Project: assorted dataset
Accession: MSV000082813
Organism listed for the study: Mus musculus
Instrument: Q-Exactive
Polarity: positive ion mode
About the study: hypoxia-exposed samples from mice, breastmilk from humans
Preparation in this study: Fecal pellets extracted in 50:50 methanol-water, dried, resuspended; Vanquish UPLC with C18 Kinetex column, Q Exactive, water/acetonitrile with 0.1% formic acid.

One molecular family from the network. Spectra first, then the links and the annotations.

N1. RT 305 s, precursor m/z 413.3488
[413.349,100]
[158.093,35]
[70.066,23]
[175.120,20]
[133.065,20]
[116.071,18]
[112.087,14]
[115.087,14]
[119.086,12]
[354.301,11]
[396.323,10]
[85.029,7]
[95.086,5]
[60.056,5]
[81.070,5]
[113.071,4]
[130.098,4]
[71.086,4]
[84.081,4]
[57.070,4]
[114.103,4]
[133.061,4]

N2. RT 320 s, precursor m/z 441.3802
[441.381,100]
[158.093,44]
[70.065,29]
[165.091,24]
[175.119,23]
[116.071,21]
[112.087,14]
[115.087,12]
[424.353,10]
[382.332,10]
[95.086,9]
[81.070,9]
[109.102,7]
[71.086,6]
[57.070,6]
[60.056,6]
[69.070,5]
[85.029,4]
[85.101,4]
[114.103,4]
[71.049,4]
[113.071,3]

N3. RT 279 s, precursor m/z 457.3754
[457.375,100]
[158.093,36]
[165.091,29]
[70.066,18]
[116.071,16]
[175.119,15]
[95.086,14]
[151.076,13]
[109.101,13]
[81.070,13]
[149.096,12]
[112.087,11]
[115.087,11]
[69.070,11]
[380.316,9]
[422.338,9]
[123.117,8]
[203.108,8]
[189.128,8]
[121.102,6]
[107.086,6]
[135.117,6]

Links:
N1 to N2: +28.031, +C2H4
N2 to N3: +15.995, +O

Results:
N1: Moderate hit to C16:0 N-Acyl Arginine, CCCCCCCCCCCCCCCC(=O)NC(CCCNC(=N)N)C(=O)O; C22H44N4O3 as [M+H]+. The formula is firmer than the structure. Chain isomers are possible.
N2: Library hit: C(CNC(=N)N)CC(NC(=O)CCCCCCCCCCCCCCCCC)C(=O)O; C24H48N4O3; [M+H]+. Chain, branch and double-bond positions are not determined.
N3: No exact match. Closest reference: a known compound, CCCCCCCCCCCCCCCCCC(=O)NC(CCCNC(=N)N)C(=O)O ([M+H]+ 441.3799), shifted by +15.9949 (+O). Ion C24H49N4O4+, neutral C24H48N4O4. The scaffold is a hypothesis.
